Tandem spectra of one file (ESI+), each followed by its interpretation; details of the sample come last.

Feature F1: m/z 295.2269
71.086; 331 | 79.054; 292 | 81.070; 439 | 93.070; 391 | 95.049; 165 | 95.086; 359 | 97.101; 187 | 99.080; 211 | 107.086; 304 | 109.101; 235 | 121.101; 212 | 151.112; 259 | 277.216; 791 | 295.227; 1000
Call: Ion formula C18H31O3+; adduct and structure open. Observed at 6.6 min.

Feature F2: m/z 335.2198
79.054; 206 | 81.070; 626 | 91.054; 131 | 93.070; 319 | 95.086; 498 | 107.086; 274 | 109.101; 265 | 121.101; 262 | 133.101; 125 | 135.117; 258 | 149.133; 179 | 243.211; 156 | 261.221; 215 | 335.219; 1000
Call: Likely formula C18H32O4 ([M+Na]+, ion C18H32NaO4+). Observed at 6.6 min.

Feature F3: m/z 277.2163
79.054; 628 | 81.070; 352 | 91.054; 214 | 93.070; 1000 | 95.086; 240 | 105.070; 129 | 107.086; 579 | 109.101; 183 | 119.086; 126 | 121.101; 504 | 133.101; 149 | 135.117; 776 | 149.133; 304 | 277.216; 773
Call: Ion formula C18H29O2+; adduct and structure open. Possibly an in-source product of F1. Observed at 6.7 min.

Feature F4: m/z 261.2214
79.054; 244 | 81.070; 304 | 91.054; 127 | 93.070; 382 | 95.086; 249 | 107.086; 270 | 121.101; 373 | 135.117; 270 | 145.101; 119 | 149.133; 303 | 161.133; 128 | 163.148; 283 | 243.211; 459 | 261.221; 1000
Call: Ion formula C18H29O+; adduct and structure open. Likely class: Fatty Acyls. May be an in-source fragment of F2. Observed at 6.7 min.

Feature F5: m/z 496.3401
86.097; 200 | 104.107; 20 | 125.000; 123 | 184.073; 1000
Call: Ion formula C24H51NO7P+; adduct and structure open. Likely class: Glycerophospholipids. Observed at 6.8 min.

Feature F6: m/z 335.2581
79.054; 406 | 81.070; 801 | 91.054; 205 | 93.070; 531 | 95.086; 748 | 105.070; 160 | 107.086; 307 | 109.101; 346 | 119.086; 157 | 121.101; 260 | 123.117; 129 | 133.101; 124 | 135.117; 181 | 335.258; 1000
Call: Ion formula C21H35O3+; adduct and structure open. Observed at 6.8 min.

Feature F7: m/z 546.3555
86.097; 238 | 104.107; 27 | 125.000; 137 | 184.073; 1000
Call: LPC 20:3, C28H52NO7P, [M+H]+; lysophosphatidylcholine by its class-specific fragments. The chain is known only by its carbons and double bonds. Observed at 6.9 min.

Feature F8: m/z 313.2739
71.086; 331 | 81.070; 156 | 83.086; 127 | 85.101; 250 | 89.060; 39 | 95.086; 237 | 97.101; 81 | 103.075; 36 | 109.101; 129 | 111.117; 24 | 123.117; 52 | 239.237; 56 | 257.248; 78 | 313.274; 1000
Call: Ion formula C19H37O3+; adduct and structure open. Likely class: Glycerolipids. Observed at 6.9 min.

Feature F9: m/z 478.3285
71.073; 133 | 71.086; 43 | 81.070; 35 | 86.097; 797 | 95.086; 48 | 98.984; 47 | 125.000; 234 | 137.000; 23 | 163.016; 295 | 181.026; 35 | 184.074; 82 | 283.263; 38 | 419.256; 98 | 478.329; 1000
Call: Lipid LPC 16:0 (C24H50NO7P, [M+H-H2O]+); chains and positions are not fixed. Observed at 6.9 min.

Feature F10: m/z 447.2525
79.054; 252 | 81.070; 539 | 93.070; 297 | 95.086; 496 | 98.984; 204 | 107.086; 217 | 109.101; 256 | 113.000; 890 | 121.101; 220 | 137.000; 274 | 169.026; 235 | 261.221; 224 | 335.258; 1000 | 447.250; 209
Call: Likely formula C22H39O7P ([M+H]+, ion C22H40O7P+). Likely class: Glycerophospholipids. Observed at 7.0 min.
Candidates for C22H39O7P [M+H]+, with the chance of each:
  CCC=CCC=CCC=CCCCCCCCC(=O)OCC(O)COP(=O)(O)OC (in silico) 11%
  CCC=CCC=CCC=CCCCCCCCC(=O)OC(CO)COP(=O)(O)OC (in silico) 4%
  none of these 85%

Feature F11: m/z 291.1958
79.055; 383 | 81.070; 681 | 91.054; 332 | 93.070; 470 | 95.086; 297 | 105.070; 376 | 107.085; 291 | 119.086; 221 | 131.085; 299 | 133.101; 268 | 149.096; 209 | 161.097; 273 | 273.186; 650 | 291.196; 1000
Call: Ion formula C18H27O3+; adduct and structure open. Observed at 7.0 min.

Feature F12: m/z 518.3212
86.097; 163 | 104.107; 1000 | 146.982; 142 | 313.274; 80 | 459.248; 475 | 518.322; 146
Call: LPC 16:0, C24H50NO7P, [M+Na]+ (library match). Belongs to lysophosphatidylcholine. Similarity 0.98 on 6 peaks. Observed at 7.0 min.

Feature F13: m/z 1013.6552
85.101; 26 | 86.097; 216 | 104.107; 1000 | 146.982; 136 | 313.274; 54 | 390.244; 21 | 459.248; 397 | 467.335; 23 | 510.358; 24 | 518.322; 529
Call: Ion formula C48H100N2NaO14P2+; adduct and structure open. Likely class: Glycerophospholipids. Observed at 7.0 min.

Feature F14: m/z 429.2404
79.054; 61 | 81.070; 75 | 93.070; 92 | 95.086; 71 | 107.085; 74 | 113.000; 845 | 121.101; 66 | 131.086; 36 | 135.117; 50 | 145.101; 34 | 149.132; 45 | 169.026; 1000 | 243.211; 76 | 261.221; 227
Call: Ion formula C22H38O6P+; adduct and structure open. Another ion of the same compound would help confirm this. Observed at 7.0 min.

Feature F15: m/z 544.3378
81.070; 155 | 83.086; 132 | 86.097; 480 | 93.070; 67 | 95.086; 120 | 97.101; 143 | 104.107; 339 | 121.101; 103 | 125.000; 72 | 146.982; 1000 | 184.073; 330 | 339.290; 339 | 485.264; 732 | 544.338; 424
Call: Level 3: C26H52NO7P | [M+Na]+ | LPC 18:1 or isomer. Compound class: lysophosphatidylcholine. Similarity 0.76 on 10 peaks. Observed at 7.1 min.

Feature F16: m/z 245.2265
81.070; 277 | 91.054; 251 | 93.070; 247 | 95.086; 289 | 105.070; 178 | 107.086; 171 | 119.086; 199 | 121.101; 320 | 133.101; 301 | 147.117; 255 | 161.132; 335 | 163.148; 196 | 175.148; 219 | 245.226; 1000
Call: Ion formula C18H29+; adduct and structure open. Observed at 7.1 min.

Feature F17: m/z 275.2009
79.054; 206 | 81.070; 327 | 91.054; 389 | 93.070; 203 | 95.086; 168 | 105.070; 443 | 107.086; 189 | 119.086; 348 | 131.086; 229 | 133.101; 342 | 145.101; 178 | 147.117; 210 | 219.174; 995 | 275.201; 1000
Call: Ion formula C18H27O2+; adduct and structure open. Observed at 7.1 min.

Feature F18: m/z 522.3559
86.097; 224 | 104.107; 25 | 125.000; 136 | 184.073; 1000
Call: LPC 18:1, C26H52NO7P, [M+H]+; lysophosphatidylcholine by its class-specific fragments. Observed at 7.1 min.

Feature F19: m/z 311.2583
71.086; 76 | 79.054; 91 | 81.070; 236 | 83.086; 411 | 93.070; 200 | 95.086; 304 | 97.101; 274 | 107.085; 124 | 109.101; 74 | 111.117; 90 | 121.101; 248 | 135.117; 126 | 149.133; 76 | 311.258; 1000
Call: Ion formula C19H35O3+; adduct and structure open. Likely class: Glycerolipids. Observed at 7.2 min.

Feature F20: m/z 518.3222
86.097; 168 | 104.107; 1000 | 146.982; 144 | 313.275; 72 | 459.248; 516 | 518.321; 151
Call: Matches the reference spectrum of LPC 16:0: C24H50NO7P, ion [M+Na]+. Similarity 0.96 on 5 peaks. Observed at 7.2 min.

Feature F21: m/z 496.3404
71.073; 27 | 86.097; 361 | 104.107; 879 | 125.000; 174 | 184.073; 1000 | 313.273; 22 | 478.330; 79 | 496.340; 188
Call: lysophosphatidylcholine; LPC 16:0; C24H50NO7P; [M+H]+. Observed at 7.2 min.

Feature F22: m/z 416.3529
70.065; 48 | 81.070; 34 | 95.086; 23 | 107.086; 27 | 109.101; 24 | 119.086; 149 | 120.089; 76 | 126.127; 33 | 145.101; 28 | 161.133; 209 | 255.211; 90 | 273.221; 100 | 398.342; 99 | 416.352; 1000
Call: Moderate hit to Tomatidine, CC1CCC2(NC1)OC1CC3C4CCC5CC(O)CCC5(C)C4CCC3(C)C1C2C; C27H45NO2 as [M+H]+. The formula is firmer than the structure. (Lipids and lipid-like molecules > Steroids and steroid derivatives). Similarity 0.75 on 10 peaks. Observed at 7.3 min.

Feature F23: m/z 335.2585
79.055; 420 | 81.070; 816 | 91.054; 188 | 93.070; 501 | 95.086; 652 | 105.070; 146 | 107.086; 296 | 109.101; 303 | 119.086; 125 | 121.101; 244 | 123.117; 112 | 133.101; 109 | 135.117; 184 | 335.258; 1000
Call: Ion formula C21H35O3+; adduct and structure open. Observed at 7.3 min.

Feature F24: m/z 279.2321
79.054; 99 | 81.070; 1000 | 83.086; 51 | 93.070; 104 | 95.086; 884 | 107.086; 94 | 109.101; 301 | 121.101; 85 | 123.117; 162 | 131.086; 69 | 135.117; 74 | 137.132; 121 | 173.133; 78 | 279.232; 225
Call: [M+H]+ of FA 18:3, C18H30O2; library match, given at the level the spectrum supports. Class: fatty acid. Observed at 7.3 min.

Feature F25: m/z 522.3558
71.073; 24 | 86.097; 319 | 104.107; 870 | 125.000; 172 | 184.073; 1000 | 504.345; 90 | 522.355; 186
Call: Fragments are those of a lysophosphatidylcholine. Mass fits LPC 18:1, C26H52NO7P, as [M+H]+. Observed at 7.4 min.

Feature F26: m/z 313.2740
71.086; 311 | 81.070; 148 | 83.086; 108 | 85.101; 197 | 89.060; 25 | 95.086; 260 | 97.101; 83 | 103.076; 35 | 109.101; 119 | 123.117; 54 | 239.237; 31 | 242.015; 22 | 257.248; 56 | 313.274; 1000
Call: Ion formula C19H37O3+; adduct and structure open. Likely class: Glycerolipids. Observed at 7.4 min.

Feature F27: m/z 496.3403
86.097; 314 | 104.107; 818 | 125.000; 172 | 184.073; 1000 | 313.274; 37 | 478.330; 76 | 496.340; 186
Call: LPC 16:0, C24H50NO7P, [M+H]+; lysophosphatidylcholine by its class-specific fragments. The spectrum gives chain length, not branching or attachment site. Observed at 7.5 min.

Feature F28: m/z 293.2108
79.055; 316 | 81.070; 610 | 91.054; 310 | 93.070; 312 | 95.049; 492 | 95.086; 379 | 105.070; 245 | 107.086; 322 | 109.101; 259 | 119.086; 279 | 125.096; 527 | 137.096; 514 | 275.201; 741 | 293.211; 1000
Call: Ion formula C18H29O3+; adduct and structure open. Likely class: Fatty Acyls. Observed at 7.5 min.

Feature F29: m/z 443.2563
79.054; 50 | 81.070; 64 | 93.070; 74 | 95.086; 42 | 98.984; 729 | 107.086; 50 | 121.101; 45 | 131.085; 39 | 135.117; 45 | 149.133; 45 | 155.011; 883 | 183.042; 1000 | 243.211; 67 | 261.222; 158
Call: Ion formula C23H40O6P+; adduct and structure open. Another ion of the same compound would help confirm this. Observed at 7.6 min.

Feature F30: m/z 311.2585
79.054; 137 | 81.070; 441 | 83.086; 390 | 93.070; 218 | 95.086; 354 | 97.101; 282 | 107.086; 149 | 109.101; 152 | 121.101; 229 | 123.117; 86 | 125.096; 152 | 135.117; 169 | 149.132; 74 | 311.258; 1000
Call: Ion formula C19H35O3+; adduct and structure open. Likely class: Glycerolipids. Observed at 7.6 min.

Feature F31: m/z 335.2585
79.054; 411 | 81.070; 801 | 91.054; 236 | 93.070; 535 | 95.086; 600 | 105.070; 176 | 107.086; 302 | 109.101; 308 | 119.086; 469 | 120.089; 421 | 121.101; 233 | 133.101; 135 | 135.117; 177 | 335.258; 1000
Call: Ion formula C21H35O3+; adduct and structure open. Observed at 7.6 min.

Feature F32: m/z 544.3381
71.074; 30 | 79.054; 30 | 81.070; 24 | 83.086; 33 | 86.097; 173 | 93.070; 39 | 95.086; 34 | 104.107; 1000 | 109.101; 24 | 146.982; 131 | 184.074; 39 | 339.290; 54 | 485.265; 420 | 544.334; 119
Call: Lipid LPC 18:1 (C26H52NO7P, [M+Na]+), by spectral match. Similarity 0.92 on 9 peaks. Observed at 7.6 min.

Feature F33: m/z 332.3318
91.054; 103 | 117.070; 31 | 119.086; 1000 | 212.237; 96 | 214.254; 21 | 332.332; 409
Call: Ion formula C23H42N+; adduct and structure open. Likely class: Benzene and substituted derivatives. Observed at 7.6 min.

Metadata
Organisms in the study include: Homo sapiens, Solanum lycopersicum
Mass spectrometer: Q Exactive
Run details: group: mixture percent fecal 1_fecal 2_tomato_serum: 0_0_75_25; method: C18-polar chromatography, positive mode, Q Exactive; extract: 70/30 methanol/water, SPE; material: mixture of extracts
Dataset: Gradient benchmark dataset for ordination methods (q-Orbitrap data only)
Keywords: non-targeted LC-MS/MS, metabolomics, Benchmarking dataset, Gradient benchmarking dataset
